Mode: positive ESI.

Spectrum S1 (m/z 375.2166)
109.1003	19	C8H13+
110.1035	2
127.1106	3
147.0429	7	C9H7O2+
161.0221	2
173.0587	4
175.0378	10	C10H7O3+
184.0513	3
189.0535	3
191.0331	3
203.1064	1
213.0900	9	C14H13O2+
214.0937	2
219.1005	16	C13H15O3+
220.1050	2
231.1007	100	C14H15O3+
232.1041	14
233.1139	4
243.1008	2
249.1113	46	C14H17O4+
250.1142	6
257.1163	3
283.1320	5
297.1476	4	C19H21O3+
339.1949	27	C22H27O3+
340.1982	5
357.2057	11	C22H29O4+
358.2085	2
What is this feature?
Likely formula C22H30O5 ([M+H]+, ion C22H31O5+). It comes off at 436 s.
Structure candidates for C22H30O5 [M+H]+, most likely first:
  C=C(C)C1CCC(C)(O)C2Oc3cc(CCCCC)c(C(=O)O)c(O)c3C12 0.26
  Cannabielsoic acid B, C=C(C)C1CCC(C)(O)C2Oc3c(C(=O)O)c(CCCCC)cc(O)c3C12 0.15
  CCCCCc1cc2c(c(O)c1C(=O)O)C1C=C(C)CCC1(O)C(C)(C)O2 0.08
  none of these 0.51

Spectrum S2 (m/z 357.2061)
91.0542	1	C7H7+
145.0990	2
149.0586	1	C9H9O2+
161.0589	2	C10H9O2+
163.0358	2
163.0742	2	C10H11O2+
173.0960	3	C12H13O+
177.0504	2
213.0899	2	C14H13O2+
219.1007	100	C13H15O3+
220.1027	11
221.1064	2
233.1158	8	C14H17O3+
235.1116	2
245.1178	2
250.0981	1
259.1304	4	C16H19O3+
261.1443	2
273.1477	2	C17H21O3+
275.1284	1
285.1532	2
297.1479	9	C19H21O3+
298.1476	2
337.1826	2
339.1952	18	C22H27O3+
340.1992	4
341.2083	9
357.2036	5	precursor
Which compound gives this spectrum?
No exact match. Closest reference: Cannabidiolic acid, C=C(C)C1CCC(C)=CC1c1c(O)cc(CCCCC)c(C(=O)O)c1O ([M+H]+ 359.2217), shifted by -2.0157 (-H2). (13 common, 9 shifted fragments) Formula C22H28O4, [M+H]+. Treat the relationship as a lead only. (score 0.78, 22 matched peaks). It comes off at 433 s.

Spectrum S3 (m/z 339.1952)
105.0687	10	C8H9+
133.1002	7	C10H13+
147.1170	5	C11H15+
149.0215	6	C8H5O3+
149.0553	6
175.1102	12	C12H15O+
201.0890	6	C13H13O2+
213.0897	19	C14H13O2+
215.1026	6
219.1010	100	C13H15O3+
220.1053	12
227.1039	6	C15H15O2+
233.1164	13	C14H17O3+
239.1039	6	C16H15O2+
241.0853	23	C15H13O3+
243.1023	10
254.0959	8
255.0993	5	C16H15O3+
257.1150	21	C16H17O3+
259.1303	7	C16H19O3+
265.1192	5	C18H17O2+
271.1306	5	C17H19O3+
279.1370	8	C19H19O2+
283.1321	5	C18H19O3+
297.1480	32	C19H21O3+
298.1520	6
311.1705	5
339.1943	52	precursor
Which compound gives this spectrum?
Composition C22H27O3+; not identified further. Co-elutes with S1, which gives this ion as a fragment: possibly formed in the source. It comes off at 437 s.

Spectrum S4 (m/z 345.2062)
109.1006	3	C8H13+
149.0570	2
163.0386	2	C9H7O3+
175.0739	2	C11H11O2+
177.0564	2
187.0731	2	C12H11O2+
189.0898	3	C12H13O2+
193.0840	5	C11H13O3+
195.0672	2
199.0722	2
203.0703	2	C12H11O3+
205.0851	100	C12H13O3+
206.0892	9
217.0835	2	C13H13O3+
219.1009	17	C13H15O3+
220.1044	2
223.0967	2	C12H15O4+
245.1196	4
247.1318	21	C15H19O3+
248.1349	4
257.1198	2
259.1318	12	C16H19O3+
260.1368	2
271.1321	14	C17H19O3+
285.1447	4	C18H21O3+
327.1955	83	C21H27O3+
328.1981	17
329.2068	2
What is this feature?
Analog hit: Cannabidiolic acid | C=C(C)C1CCC(C)=CC1c1c(O)cc(CCCCC)c(C(=O)O)c1O | [M+H]+ | delta -14.0157 | -CH2. (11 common, 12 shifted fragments) So [M+H]+ of C21H28O4. Treat the relationship as a lead only. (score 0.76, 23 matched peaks). It comes off at 446 s.

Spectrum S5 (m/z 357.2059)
109.1006	20	C8H13+
147.0429	14	C9H7O2+
161.0582	5	C10H9O2+
173.0578	8	C11H9O2+
175.0380	28	C10H7O3+
175.1121	6
184.0507	7
185.0580	5	C12H9O2+
185.0937	4	C13H13O+
187.0742	4
189.0536	7	C11H9O3+
207.0997	4
213.0899	23	C14H13O2+
214.0930	3
219.1008	46	C13H15O3+
220.1039	8
231.1005	100	C14H15O3+
232.1044	17
233.1152	9	C14H17O3+
241.0872	4
243.1031	3
257.1169	7	C16H17O3+
283.1311	9	C18H19O3+
297.1476	17	C19H21O3+
298.1498	4
339.1953	58	C22H27O3+
340.1982	12
357.2054	15	precursor
Annotation?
Composition C22H29O4+; not identified further. It comes off at 436 s.

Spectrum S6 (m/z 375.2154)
109.0993	10	C8H13+
135.0431	6	C8H7O2+
219.1010	100	C13H15O3+
220.1041	13
231.1017	18	C14H15O3+
232.1062	5
233.1126	5
237.1098	10	C13H17O4+
249.1133	11
257.1171	5	C16H17O3+
271.1317	7	C17H19O3+
297.1461	6	C19H21O3+
313.1438	7	C19H21O4+
327.1966	10
337.1788	8
339.1950	28	C22H27O3+
340.1978	6
355.1907	27
356.1913	8
357.2043	11	C22H29O4+
358.2111	6
Annotation?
Composition C22H31O5+; not identified further. It comes off at 444 s.

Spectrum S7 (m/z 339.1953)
105.0677	8
133.1049	7
161.0599	5	C10H9O2+
175.0732	7	C11H11O2+
175.1108	19	C12H15O+
187.0781	7
201.0878	6
213.0901	21	C14H13O2+
219.1002	100	C13H15O3+
220.1031	17
227.1064	6	C15H15O2+
233.1171	23	C14H17O3+
237.1093	5
239.1014	9
241.0856	20	C15H13O3+
241.1196	6	C16H17O2+
243.1013	16	C15H15O3+
250.0993	6
254.0958	10
255.1389	4
257.1188	13
259.1287	5
279.1371	7	C19H19O2+
283.1342	14
296.1419	4
297.1500	43
298.1544	6
339.1954	69	precursor
Best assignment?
Composition C22H27O3+; not identified further. It comes off at 435 s.

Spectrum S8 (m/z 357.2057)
163.0379	2
175.1110	4	C12H15O+
201.0893	2
213.0908	9	C14H13O2+
214.0939	3
219.1008	100	C13H15O3+
220.1045	13
221.1044	3
227.1048	2
231.1007	6	C14H15O3+
233.1173	6	C14H17O3+
237.0918	2
237.1131	3
239.1063	3
241.0848	6	C15H13O3+
254.0929	3
255.1023	4
255.1375	2
259.1345	4
279.1353	6	C19H19O2+
283.1279	2
297.1484	34	C19H21O3+
298.1527	6
337.1800	2
339.1953	40	C22H27O3+
340.1980	9
341.2126	3
357.2058	5	precursor
What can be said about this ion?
Composition C22H29O4+; not identified further. It comes off at 434 s.

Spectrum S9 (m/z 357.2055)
109.0998	24	C8H13+
147.0429	19	C9H7O2+
173.0584	6	C11H9O2+
175.0382	32	C10H7O3+
184.0507	6
185.0574	5	C12H9O2+
185.0952	7	C13H13O+
187.0738	6	C12H11O2+
189.0536	11	C11H9O3+
198.0652	4
207.1001	4	C12H15O3+
213.0898	23	C14H13O2+
219.1011	61	C13H15O3+
220.1044	7
231.1008	100	C14H15O3+
232.1035	18
233.1157	10	C14H17O3+
241.0849	5	C15H13O3+
243.0995	5	C15H15O3+
257.1145	8	C16H17O3+
259.1353	5
283.1312	11	C18H19O3+
297.1477	15	C19H21O3+
299.1627	5	C19H23O3+
339.1952	37	C22H27O3+
340.1983	8
341.2095	11
357.2043	13	precursor
What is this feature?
Composition C22H29O4+; not identified further. It comes off at 438 s.

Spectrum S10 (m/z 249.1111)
117.0709	5
128.0607	5
129.0694	5	C10H9+
131.0481	7	C9H7O+
135.0448	4
142.0778	9
143.0496	5
145.0657	9
147.0438	59	C9H7O2+
148.0473	6
157.0985	6
161.0221	21	C9H5O3+
161.0599	9	C10H9O2+
170.0353	11	C11H6O2+•
171.0424	5	C11H7O2+
172.0413	6
173.0228	22
173.0580	11	C11H9O2+
175.0374	100	C10H7O3+
176.0399	10
184.0510	38	C12H8O2+•
185.0555	8
185.0951	10	C13H13O+
188.0458	12	C11H8O3+•
189.0548	12	C11H9O3+
198.0636	7
213.0896	18	C14H13O2+
231.0997	27	C14H15O3+
Which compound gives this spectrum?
Composition C14H17O4+; not identified further. It comes off at 438 s.

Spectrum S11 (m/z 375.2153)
163.0372	1
207.1005	3	C12H15O3+
219.1007	100	C13H15O3+
220.1045	15
221.1078	2
231.1039	1
233.0780	2	C13H13O4+
233.1152	3	C14H17O3+
237.1132	2
259.1332	2
261.1476	2	C16H21O3+
275.1264	1	C16H19O4+
283.1296	1
297.1487	3
339.1972	9
340.2002	2
357.2064	35	C22H29O4+
358.2103	6
359.2149	1
375.2181	1	precursor
Identity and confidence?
Level 3: related to the [M+H]+ ion of Cannabigerolic acid, CCCCCc1cc(O)c(CC=C(C)CCC=C(C)C)c(O)c1C(=O)O, with +O -H2 (+13.9793 Da). 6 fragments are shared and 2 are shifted. So [M+H]+ of C22H30O5. Probably CH2 oxidized to a carbonyl; the site is not known. The scaffold is a hypothesis. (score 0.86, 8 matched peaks). It comes off at 433 s.

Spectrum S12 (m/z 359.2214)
123.1182	1
135.0412	1
145.1023	1
163.0371	2	C9H7O3+
173.0947	1	C12H13O+
201.0901	1
207.1004	2	C12H15O3+
219.1005	100	C13H15O3+
220.1044	12
231.1003	2
237.1108	3	C13H17O4+
261.1474	2	C16H21O3+
273.1483	1	C17H21O3+
283.1345	1
285.1480	1	C18H21O3+
297.1482	2
339.1951	4
341.2106	10	C22H29O3+
342.2143	3
343.1868	1
359.2254	1
Best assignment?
Formula C22H30O4, ion [M+H]+. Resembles Cannabidiolic acid (C=C(C)C1CCC(C)=CC1c1c(O)cc(CCCCC)c(C(=O)O)c1O) but not peak for peak; possibly an isomer. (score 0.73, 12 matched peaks). It comes off at 443 s.

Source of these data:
Source given for the study: food metagenome
Acquired on: maXis
This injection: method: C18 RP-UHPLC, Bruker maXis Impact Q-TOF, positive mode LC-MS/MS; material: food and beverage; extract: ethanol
Data set: Global Foodomics dataset 3500
Accession: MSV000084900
